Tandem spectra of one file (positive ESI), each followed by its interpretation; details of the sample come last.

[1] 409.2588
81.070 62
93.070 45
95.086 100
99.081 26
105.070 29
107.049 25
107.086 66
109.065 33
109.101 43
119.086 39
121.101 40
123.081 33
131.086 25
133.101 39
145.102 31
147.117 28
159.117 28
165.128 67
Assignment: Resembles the [M+H]+ spectrum of 5-[5-(acetyloxymethyl)-1,2,4a-trimethyl-7-oxo-3,4,8,8a-tetrahydro-2H-naphthalen-1-yl]-3-methylpentanoic acid (CC(=O)OCC1=CC(=O)CC2C1(C)CCC(C)C2(C)CCC(C)CC(=O)O, m/z 379.2479); the precursor differs by +CH2O. 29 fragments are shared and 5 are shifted. Formula C23H36O6, [M+H]+. The formula is firmer than the structure. It comes off at 649 s.
Peaks: 81.070: C6H9+; 93.070: C7H9+; 95.086: C7H11+; 99.081: C6H11O+; 105.070: C8H9+; 107.049: C7H7O+; 107.086: C8H11+; 109.065: C7H9O+; 109.101: C8H13+; 119.086: C9H11+; 121.101: C9H13+; 123.081: C8H11O+; 131.086: C10H11+; 133.101: C10H13+; 145.102: C11H13+; 147.117: C11H15+; 159.117: C12H15+; 165.128: C11H17O+

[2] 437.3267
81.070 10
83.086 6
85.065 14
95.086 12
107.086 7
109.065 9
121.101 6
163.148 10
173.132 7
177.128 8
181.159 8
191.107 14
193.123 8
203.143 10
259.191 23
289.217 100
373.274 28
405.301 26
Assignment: Ion C26H45O5+, likely [M+H]+ of C26H44O5; structure open. Estimated probability 0.85. It comes off at 703 s.
Peaks: 81.070: C6H9+; 83.086: C6H11+; 85.065: C5H9O+; 95.086: C7H11+; 107.086: C8H11+; 109.065: C7H9O+; 121.101: C9H13+; 163.148: C12H19+; 173.132: C13H17+; 177.128: C12H17O+; 181.159: C12H21O+; 191.107: C12H15O2+; 193.123: C12H17O2+; 203.143: C14H19O+; 259.191: C14H27O4+; 289.217: C19H29O2+; 373.274: C24H37O3+ (C2H8O2 lost); 405.301: C25H41O4+ (CH4O lost)

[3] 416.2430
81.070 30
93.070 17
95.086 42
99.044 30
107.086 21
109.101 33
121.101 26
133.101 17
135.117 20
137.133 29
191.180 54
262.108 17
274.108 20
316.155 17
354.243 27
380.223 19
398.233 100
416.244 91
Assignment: Ion formula C24H34NO5+; adduct and structure open. Estimated probability 0.99. It comes off at 623 s.
Peaks: 81.070: C6H9+; 93.070: C7H9+; 95.086: C7H11+; 99.044: C5H7O2+; 107.086: C8H11+; 109.101: C8H13+; 121.101: C9H13+; 133.101: C10H13+; 135.117: C10H15+; 137.133: C10H17+; 191.180: C14H23+; 262.108: C14H16NO4+; 274.108: C15H16NO4+; 316.155: C18H22NO4+; 354.243: C23H32NO2+ (CH2O3 lost); 380.223: C24H30NO3+ (2 H2O lost); 398.233: C24H32NO4+ (H2O lost); 416.244: precursor

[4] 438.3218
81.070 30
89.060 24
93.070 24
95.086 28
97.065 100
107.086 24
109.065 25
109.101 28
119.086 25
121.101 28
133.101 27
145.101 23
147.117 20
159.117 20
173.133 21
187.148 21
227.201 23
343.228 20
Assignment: Ion formula C25H44NO5+; adduct and structure open. Estimated probability 0.97. It comes off at 645 s.
Peaks: 81.070: C6H9+; 93.070: C7H9+; 95.086: C7H11+; 97.065: C6H9O+; 107.086: C8H11+; 109.065: C7H9O+; 109.101: C8H13+; 119.086: C9H11+; 121.101: C9H13+; 133.101: C10H13+; 145.101: C11H13+; 147.117: C11H15+; 159.117: C12H15+; 173.133: C13H17+; 187.148: C14H19+; 227.201: C14H27O2+; 343.228: C22H31O3+ (C3H13NO2 lost)

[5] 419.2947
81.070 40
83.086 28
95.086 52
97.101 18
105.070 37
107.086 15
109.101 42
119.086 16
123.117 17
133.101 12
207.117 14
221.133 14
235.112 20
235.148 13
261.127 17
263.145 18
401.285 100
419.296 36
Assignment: Ion formula C29H39O2+; adduct and structure open. Estimated probability 0.91. It comes off at 691 s.
Peaks: 81.070: C6H9+; 83.086: C6H11+; 95.086: C7H11+; 97.101: C7H13+; 105.070: C8H9+; 107.086: C8H11+; 109.101: C8H13+; 119.086: C9H11+; 123.117: C9H15+; 133.101: C10H13+; 207.117: C16H15+; 221.133: C17H17+; 235.112: C17H15O+; 235.148: C18H19+; 261.127: C19H17O+; 401.285: C29H37O+ (H2O lost); 419.296: precursor

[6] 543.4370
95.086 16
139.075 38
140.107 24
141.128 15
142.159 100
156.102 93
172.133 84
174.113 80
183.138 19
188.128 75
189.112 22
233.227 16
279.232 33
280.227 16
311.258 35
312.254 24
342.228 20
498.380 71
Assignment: Ion formula C30H59N2O6+; adduct and structure open. Estimated probability 0.91. It comes off at 648 s.
Peaks: 95.086: C7H11+; 139.075: C8H11O2+; 140.107: C8H14NO+; 141.128: C9H17O+; 142.159: C9H20N+; 156.102: C8H14NO2+; 172.133: C9H18NO2+; 174.113: C8H16NO3+; 183.138: C11H19O2+; 188.128: C9H18NO3+; 189.112: C9H17O4+; 233.227: C17H29+; 279.232: C18H31O2+; 280.227: C17H30NO2+; 311.258: C19H35O3+; 312.254: C18H34NO3+; 342.228: C18H32NO5+; 498.380: C28H52NO6+ (C2H7N lost)

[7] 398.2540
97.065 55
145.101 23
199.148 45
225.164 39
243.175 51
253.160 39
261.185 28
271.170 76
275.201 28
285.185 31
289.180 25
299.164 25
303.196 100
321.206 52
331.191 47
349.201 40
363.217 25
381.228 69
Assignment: Ion C21H36NO6+, likely [M+NH4]+ of C21H32O6; structure open. Estimated probability 1.00. It comes off at 607 s.
Peaks: 97.065: C6H9O+; 145.101: C11H13+; 199.148: C15H19+; 253.160: C18H21O+; 261.185: C17H25O2+; 271.170: C18H23O2+; 275.201: C18H27O2+; 285.185: C19H25O2+; 289.180: C18H25O3+; 299.164: C19H23O3+ (C2H13NO3 lost); 303.196: C19H27O3+ (C2H9NO3 lost); 321.206: C19H29O4+ (C2H7NO2 lost); 331.191: C20H27O4+ (CH9NO2 lost); 349.201: C20H29O5+ (CH7NO lost); 363.217: C21H31O5+ (H2O + NH3 lost); 381.228: C21H33O6+ (NH3 lost)

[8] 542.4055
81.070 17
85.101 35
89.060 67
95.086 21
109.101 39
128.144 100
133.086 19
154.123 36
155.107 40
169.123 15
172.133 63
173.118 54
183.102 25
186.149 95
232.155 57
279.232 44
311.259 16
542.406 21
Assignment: Ion formula C30H56NO7+; adduct and structure open. Estimated probability 0.96. It comes off at 635 s.
Peaks: 81.070: C6H9+; 85.101: C6H13+; 95.086: C7H11+; 109.101: C8H13+; 128.144: C8H18N+; 154.123: C9H16NO+; 155.107: C9H15O2+; 169.123: C10H17O2+; 172.133: C9H18NO2+; 173.118: C9H17O3+; 183.102: C10H15O3+; 186.149: C10H20NO2+; 232.155: C11H22NO4+; 279.232: C18H31O2+; 311.259: C19H35O3+; 542.406: precursor

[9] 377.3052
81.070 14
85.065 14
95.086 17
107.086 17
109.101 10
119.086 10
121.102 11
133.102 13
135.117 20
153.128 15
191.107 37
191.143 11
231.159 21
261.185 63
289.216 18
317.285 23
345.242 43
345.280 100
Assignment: Ion formula C24H41O3+; adduct and structure open. Estimated probability 0.99. It comes off at 696 s.
Peaks: 81.070: C6H9+; 85.065: C5H9O+; 95.086: C7H11+; 107.086: C8H11+; 109.101: C8H13+; 119.086: C9H11+; 121.102: C9H13+; 133.102: C10H13+; 135.117: C10H15+; 153.128: C10H17O+; 191.107: C12H15O2+; 191.143: C13H19O+; 261.185: C17H25O2+; 289.216: C19H29O2+ (C5H12O lost); 317.285: C22H37O+ (C2H4O2 lost); 345.280: C23H37O2+ (CH4O lost)

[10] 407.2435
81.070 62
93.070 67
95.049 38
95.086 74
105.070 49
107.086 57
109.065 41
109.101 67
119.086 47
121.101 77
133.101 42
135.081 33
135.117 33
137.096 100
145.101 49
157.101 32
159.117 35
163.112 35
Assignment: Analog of 5-[5-(acetyloxymethyl)-1,2,4a-trimethyl-7-oxo-3,4,8,8a-tetrahydro-2H-naphthalen-1-yl]-3-methylpentanoic acid (CC(=O)OCC1=CC(=O)CC2C1(C)CCC(C)C2(C)CCC(C)CC(=O)O); mass difference +27.9949, +CO. (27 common, 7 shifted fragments) Formula C23H34O6, [M+H]+. The scaffold is a hypothesis. It comes off at 618 s.
Peaks: 81.070: C6H9+; 93.070: C7H9+; 95.049: C6H7O+; 95.086: C7H11+; 105.070: C8H9+; 107.086: C8H11+; 109.065: C7H9O+; 109.101: C8H13+; 119.086: C9H11+; 121.101: C9H13+; 133.101: C10H13+; 135.081: C9H11O+; 135.117: C10H15+; 137.096: C9H13O+; 145.101: C11H13+; 157.101: C12H13+; 159.117: C12H15+; 163.112: C11H15O+

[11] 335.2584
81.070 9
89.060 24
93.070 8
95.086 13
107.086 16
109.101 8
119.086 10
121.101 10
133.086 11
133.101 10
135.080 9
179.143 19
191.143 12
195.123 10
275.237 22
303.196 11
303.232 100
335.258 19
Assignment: Ion C21H35O3+, likely [M+H]+ of C21H34O3; structure open. Estimated probability 0.86. It comes off at 624 s.
Peaks: 81.070: C6H9+; 93.070: C7H9+; 95.086: C7H11+; 107.086: C8H11+; 109.101: C8H13+; 119.086: C9H11+; 121.101: C9H13+; 133.101: C10H13+; 135.080: C9H11O+; 179.143: C12H19O+; 191.143: C13H19O+; 275.237: C19H31O+ (C2H4O2 lost); 303.232: C20H31O2+ (CH4O lost); 335.258: precursor

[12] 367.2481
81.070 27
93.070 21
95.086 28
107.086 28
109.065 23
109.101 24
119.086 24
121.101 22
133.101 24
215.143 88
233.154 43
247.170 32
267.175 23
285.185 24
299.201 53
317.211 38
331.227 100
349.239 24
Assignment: Ion formula C21H35O5+; adduct and structure open. Estimated probability 1.00. It comes off at 621 s.
Peaks: 81.070: C6H9+; 93.070: C7H9+; 95.086: C7H11+; 107.086: C8H11+; 109.065: C7H9O+; 109.101: C8H13+; 119.086: C9H11+; 121.101: C9H13+; 133.101: C10H13+; 233.154: C15H21O2+; 247.170: C16H23O2+; 267.175: C19H23O+; 285.185: C19H25O2+ (C2H10O3 lost); 299.201: C20H27O2+ (CH8O3 lost); 317.211: C20H29O3+ (CH6O2 lost); 331.227: C21H31O3+ (2 H2O lost)

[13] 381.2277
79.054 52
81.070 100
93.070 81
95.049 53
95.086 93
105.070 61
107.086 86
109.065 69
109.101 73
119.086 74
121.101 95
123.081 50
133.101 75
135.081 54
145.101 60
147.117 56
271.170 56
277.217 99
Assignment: Tentative composition C21H33O6+. Estimated probability 0.81. It comes off at 595 s.
Peaks: 79.054: C6H7+; 81.070: C6H9+; 93.070: C7H9+; 95.049: C6H7O+; 95.086: C7H11+; 105.070: C8H9+; 107.086: C8H11+; 109.065: C7H9O+; 109.101: C8H13+; 119.086: C9H11+; 121.101: C9H13+; 123.081: C8H11O+; 133.101: C10H13+; 135.081: C9H11O+; 145.101: C11H13+; 147.117: C11H15+; 271.170: C18H23O2+; 277.217: C18H29O2+

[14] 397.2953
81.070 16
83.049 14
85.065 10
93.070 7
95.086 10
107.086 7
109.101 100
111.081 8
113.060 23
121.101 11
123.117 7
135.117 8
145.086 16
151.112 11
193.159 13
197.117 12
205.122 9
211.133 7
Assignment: Ion C23H41O5+, likely [M+H]+ of C23H40O5; structure open. Estimated probability 0.85. It comes off at 679 s.
Peaks: 81.070: C6H9+; 83.049: C5H7O+; 85.065: C5H9O+; 93.070: C7H9+; 95.086: C7H11+; 107.086: C8H11+; 109.101: C8H13+; 111.081: C7H11O+; 113.060: C6H9O2+; 121.101: C9H13+; 123.117: C9H15+; 135.117: C10H15+; 145.086: C7H13O3+; 151.112: C10H15O+; 193.159: C13H21O+; 197.117: C11H17O3+; 205.122: C13H17O2+; 211.133: C12H19O3+

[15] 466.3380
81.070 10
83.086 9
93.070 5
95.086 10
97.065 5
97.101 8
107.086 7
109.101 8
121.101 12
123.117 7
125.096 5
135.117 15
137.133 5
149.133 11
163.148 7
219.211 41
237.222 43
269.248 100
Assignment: Ion C23H48NO8+, likely [M+NH4]+ of C23H44O8; structure open. Estimated probability 0.99. It comes off at 595 s.
Peaks: 81.070: C6H9+; 83.086: C6H11+; 93.070: C7H9+; 95.086: C7H11+; 97.065: C6H9O+; 97.101: C7H13+; 107.086: C8H11+; 109.101: C8H13+; 121.101: C9H13+; 123.117: C9H15+; 125.096: C8H13O+; 135.117: C10H15+; 137.133: C10H17+; 149.133: C11H17+; 163.148: C12H19+; 219.211: C16H27+; 237.222: C16H29O+; 269.248: C17H33O2+

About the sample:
Source given for the study: environmental samples
Acquired on: Q Exactive
Study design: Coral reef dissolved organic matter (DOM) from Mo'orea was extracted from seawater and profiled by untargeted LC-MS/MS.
Method: Q Exactive LC-MS/MS, PPL extract
Setting: coral reef, Mo'orea
Material: seawater DOM (PPL extract)
Dataset: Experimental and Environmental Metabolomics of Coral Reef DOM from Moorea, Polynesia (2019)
